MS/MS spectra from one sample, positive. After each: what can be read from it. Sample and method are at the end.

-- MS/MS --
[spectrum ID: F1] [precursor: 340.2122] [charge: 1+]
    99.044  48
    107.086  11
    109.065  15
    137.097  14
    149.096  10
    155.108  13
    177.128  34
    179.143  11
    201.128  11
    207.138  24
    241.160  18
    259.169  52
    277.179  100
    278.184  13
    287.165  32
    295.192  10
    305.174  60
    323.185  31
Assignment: Likely formula C18H26O5 ([M+NH4]+, ion C18H30NO5+). (p = 0.99). Eluted at 3.1 min.

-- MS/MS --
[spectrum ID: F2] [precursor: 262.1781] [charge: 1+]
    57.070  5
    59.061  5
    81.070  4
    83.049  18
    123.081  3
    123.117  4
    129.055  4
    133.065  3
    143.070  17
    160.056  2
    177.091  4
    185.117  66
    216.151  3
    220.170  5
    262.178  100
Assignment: Composition C14H25NNaO2+; not identified further. Another ion of the same compound would help confirm this. (p = 0.97). Eluted at 3.4 min.

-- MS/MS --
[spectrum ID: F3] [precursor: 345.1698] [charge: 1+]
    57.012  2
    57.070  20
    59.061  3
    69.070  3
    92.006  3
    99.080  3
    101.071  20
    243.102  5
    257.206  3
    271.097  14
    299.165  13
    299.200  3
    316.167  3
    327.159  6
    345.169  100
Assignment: Composition C20H25O5+; not identified further. (p = 0.94). Eluted at 4.2 min.

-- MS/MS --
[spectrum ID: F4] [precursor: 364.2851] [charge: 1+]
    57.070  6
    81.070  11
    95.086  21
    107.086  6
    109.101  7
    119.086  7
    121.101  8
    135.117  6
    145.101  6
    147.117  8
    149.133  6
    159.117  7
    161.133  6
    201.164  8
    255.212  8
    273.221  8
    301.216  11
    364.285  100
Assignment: Composition C22H38NO3+; not identified further. (p = 0.97). Eluted at 4.2 min.

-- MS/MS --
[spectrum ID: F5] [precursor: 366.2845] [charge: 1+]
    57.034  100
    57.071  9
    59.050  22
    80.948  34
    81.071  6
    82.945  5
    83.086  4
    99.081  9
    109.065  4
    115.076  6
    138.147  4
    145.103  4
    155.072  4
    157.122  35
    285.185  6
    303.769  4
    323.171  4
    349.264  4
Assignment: Likely formula C18H36O6 ([M+NH4]+, ion C18H40NO6+). (p = 0.94). Eluted at 3.4 min.
Chance of each structure for C18H36O6 [M+NH4]+: C=CCOCC(C)OCC(C)OCC(C)OCC(C)OCC(C)O (0.38) | C=CCOC(C)COC(C)COC(C)COC(C)COC(C)CO (0.17) | CC1COC(C)COC(C)COC(C)COC(C)COC(C)CO1 (0.16) | other (0.29)

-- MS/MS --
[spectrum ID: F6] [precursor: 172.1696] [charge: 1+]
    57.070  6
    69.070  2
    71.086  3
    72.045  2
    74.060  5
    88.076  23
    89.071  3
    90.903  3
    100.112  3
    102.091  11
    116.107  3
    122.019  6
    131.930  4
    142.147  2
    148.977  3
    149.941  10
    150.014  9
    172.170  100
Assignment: Likely formula C10H21NO ([M+H]+, ion C10H22NO+). (p = 0.96). Eluted at 3.6 min.
Chance of each structure for C10H21NO [M+H]+: Decanamide, CCCCCCCCCC(N)=O (0.48) | other (0.52)

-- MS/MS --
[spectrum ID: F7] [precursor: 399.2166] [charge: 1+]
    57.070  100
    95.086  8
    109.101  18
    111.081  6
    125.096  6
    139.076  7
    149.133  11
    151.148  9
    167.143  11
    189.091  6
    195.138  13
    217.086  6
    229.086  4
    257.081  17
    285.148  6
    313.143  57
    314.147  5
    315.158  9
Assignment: Composition C24H31O5+; not identified further. (p = 0.96). Eluted at 4.2 min.

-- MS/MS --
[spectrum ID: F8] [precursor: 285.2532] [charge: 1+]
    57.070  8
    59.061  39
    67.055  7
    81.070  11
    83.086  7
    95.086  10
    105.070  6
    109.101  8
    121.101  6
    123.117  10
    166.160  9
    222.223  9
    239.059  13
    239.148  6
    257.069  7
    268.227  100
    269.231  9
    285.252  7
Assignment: Composition C16H33N2O2+; not identified further. (p = 0.94). Eluted at 3.3 min.
Chance of each structure for C16H29NO2 [M+NH4]+: 15-cyanopentadecanoic acid, N#CCCCCCCCCCCCCCCC(=O)O (0.18) | other (0.82)

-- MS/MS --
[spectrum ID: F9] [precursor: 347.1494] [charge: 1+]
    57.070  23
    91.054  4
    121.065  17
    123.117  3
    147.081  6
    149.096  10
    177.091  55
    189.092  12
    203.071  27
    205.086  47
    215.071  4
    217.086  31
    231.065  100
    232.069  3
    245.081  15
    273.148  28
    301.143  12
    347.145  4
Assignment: Composition C19H23O6+; not identified further. (p = 0.97). Eluted at 3.1 min.

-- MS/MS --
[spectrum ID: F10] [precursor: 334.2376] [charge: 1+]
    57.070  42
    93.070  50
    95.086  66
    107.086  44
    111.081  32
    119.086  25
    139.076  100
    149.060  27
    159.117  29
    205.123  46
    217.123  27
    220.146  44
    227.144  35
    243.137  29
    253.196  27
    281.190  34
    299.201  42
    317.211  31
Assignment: Composition C20H32NO3+; not identified further. (p = 1.00). Eluted at 4.0 min.

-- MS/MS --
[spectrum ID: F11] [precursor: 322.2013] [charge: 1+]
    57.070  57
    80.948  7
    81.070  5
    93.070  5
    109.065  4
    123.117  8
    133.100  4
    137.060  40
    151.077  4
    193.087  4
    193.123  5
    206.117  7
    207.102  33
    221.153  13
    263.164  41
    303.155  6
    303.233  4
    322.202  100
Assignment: Likely formula C18H24O4 ([M+NH4]+, ion C18H28NO4+). (p = 0.97). Eluted at 3.6 min.
Chance of each structure for C18H24O4 [M+NH4]+: CC(=O)Oc1cc(C(C)(C)C)c(OC(C)=O)c2c1CCCC2 (in silico) (0.13) | other (0.87)

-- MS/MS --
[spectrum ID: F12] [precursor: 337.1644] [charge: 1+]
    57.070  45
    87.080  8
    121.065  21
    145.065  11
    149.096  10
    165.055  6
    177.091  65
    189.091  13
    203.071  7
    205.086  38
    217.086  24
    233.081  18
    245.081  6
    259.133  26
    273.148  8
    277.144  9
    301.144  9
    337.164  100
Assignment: Likely formula C18H24O6 ([M+H]+, ion C18H25O6+). (p = 0.86). Eluted at 3.2 min.

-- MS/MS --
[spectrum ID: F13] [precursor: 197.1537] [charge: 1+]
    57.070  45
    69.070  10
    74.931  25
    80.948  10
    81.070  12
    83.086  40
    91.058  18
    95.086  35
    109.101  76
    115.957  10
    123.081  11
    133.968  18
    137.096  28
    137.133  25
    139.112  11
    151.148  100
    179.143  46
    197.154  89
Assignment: Likely formula C12H20O2 ([M+H]+, ion C12H21O2+). (p = 0.91). Eluted at 4.1 min.
Chance of each structure for C12H20O2 [M+H]+: 3,4,5-Trimethyl-5-pentyl-5H-furan-2-one, CCCCCC1(C)OC(=O)C(C)=C1C (0.04) | 5-(2,2-dimethylpropyl)-2,2,4-trimethylfuran-3-one, CC1=C(CC(C)(C)C)OC(C)(C)C1=O (0.04) | 2,4-ditert-butyl-2H-furan-5-one, CC(C)(C)C1=CC(C(C)(C)C)OC1=O (0.03) | 2,3-ditert-butyl-2H-furan-5-one, CC(C)(C)C1=CC(=O)OC1C(C)(C)C (0.03) | other (0.86)

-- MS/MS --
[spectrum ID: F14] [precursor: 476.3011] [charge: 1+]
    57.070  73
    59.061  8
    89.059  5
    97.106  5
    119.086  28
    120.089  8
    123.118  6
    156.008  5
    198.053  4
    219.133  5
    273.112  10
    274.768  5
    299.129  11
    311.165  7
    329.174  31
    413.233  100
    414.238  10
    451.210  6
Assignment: Likely formula C27H38O6 ([M+NH4]+, ion C27H42NO6+). Class: Benzene and substituted derivatives. (p = 0.94). Eluted at 4.2 min.

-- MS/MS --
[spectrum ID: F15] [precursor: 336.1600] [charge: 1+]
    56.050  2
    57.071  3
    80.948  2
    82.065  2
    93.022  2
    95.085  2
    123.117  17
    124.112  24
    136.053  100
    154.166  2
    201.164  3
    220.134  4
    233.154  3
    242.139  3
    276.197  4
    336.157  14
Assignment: Formula only (level 4): ion C21H22NO3+; adduct uncertain. Eluted at 3.8 min.

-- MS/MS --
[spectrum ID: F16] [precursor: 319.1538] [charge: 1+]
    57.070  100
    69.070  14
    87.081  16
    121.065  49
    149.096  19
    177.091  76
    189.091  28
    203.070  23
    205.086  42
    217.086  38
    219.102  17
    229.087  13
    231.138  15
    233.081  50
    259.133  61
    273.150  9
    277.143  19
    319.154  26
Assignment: Composition C18H23O5+; not identified further. (p = 1.00). Eluted at 3.4 min.

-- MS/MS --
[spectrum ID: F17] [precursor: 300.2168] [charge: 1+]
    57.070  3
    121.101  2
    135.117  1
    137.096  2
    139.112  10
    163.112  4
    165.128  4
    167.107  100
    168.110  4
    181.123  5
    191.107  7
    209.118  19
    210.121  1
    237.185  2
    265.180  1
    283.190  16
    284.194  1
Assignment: Likely formula C16H26O4 ([M+NH4]+, ion C16H30NO4+). (p = 0.99). Eluted at 3.7 min.

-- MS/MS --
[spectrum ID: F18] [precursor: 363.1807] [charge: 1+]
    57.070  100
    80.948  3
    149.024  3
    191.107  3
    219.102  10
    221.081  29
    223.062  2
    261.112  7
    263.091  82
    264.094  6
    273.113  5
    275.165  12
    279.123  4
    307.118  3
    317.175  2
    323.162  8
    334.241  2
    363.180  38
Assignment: Likely formula C20H26O6 ([M+H]+, ion C20H27O6+). (p = 0.87). Eluted at 4.0 min.

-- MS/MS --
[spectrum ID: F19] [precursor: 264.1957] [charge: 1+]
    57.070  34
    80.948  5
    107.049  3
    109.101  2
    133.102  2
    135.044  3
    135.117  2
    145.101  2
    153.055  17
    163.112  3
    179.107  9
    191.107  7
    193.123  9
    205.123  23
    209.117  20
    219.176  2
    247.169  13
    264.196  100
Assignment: Composition C16H26NO2+; not identified further. (p = 0.98). Eluted at 4.0 min.

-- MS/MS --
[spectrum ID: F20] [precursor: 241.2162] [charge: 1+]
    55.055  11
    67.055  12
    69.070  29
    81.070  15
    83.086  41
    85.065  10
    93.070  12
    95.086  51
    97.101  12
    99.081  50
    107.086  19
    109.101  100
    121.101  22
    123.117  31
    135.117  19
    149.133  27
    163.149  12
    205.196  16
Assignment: Likely formula C15H28O2 ([M+H]+, ion C15H29O2+). (p = 0.86). Eluted at 3.3 min.

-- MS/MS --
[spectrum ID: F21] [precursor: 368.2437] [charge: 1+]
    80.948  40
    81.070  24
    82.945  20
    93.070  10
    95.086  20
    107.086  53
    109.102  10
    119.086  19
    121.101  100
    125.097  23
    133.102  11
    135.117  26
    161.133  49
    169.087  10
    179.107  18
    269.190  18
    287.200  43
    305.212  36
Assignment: Likely formula C20H30O5 ([M+NH4]+, ion C20H34NO5+). (p = 0.98). Eluted at 3.7 min.

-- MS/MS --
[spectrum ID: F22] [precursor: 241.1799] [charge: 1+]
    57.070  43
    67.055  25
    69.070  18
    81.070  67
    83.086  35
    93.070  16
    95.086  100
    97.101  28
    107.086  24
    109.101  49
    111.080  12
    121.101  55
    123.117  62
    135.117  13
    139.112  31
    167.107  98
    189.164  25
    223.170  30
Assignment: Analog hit: FA 14:1 | [M+H]+ | delta +13.9793 | +O -H2. That gives C14H24O3 ([M+H]+). The formula is firmer than the structure. Eluted at 3.4 min.

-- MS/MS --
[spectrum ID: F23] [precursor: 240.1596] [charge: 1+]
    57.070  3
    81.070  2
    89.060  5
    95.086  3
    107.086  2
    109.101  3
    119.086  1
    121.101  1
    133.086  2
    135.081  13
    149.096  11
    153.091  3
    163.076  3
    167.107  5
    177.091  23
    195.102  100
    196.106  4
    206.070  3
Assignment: Likely formula C13H18O3 ([M+NH4]+, ion C13H22NO3+). (p = 0.93). Eluted at 3.2 min.

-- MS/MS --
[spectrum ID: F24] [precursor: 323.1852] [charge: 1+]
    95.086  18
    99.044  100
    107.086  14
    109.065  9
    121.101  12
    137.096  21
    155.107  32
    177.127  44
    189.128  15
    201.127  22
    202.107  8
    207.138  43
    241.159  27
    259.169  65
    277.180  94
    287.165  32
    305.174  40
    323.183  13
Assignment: Composition C18H27O5+; not identified further. (p = 1.00). Eluted at 3.1 min.

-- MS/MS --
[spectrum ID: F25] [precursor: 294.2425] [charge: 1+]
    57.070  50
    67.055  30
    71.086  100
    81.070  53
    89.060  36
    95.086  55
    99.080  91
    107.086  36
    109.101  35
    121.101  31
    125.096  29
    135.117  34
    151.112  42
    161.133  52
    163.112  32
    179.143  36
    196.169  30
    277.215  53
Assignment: Composition C18H32NO2+; not identified further. (p = 1.00). Eluted at 4.1 min.

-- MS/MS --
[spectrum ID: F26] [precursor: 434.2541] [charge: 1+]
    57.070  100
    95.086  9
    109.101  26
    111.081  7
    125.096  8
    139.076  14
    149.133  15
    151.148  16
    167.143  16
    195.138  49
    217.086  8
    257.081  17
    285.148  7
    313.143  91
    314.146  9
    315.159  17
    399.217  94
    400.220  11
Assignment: Likely formula C24H32O6 ([M+NH4]+, ion C24H36NO6+). (p = 0.90). Eluted at 4.2 min.

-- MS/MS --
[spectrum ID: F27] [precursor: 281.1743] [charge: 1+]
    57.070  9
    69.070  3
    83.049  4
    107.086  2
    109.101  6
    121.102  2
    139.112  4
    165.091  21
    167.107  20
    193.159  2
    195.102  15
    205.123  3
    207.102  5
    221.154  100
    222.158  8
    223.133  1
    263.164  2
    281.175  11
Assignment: Composition C16H25O4+; not identified further. (p = 1.00). Eluted at 3.5 min.

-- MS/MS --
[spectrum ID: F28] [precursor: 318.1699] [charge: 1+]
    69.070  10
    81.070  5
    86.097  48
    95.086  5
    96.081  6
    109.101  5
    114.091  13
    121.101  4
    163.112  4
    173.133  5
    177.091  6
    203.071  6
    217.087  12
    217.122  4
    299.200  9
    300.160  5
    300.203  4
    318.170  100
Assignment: Composition C18H24NO4+; not identified further. (p = 0.99). Eluted at 3.2 min.

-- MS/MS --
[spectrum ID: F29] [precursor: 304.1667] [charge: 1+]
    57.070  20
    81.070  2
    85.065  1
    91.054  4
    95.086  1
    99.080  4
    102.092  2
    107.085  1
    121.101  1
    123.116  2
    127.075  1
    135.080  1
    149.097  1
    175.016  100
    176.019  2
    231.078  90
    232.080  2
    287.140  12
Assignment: Likely formula C14H23O4P ([M+NH4]+, ion C14H27NO4P+). (p = 0.97). Eluted at 3.1 min.
Chance of each structure for C14H23O4P [M+NH4]+: dibutyl phenyl phosphate, CCCCOP(=O)(OCCCC)Oc1ccccc1 (0.10) | (2,4-ditert-butylphenyl) dihydrogen phosphate, CC(C)(C)c1ccc(OP(=O)(O)O)c(C(C)(C)C)c1 (0.09) | (3,5-ditert-butylphenyl) dihydrogen phosphate, CC(C)(C)c1cc(OP(=O)(O)O)cc(C(C)(C)C)c1 (0.05) | other (0.76)

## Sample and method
Source given for the study: environmental samples
Acquired on: Q Exactive
Preparation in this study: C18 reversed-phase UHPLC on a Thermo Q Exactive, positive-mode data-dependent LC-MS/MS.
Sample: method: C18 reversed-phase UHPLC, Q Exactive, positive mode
Title: EMP 500 Metabolomics
Repository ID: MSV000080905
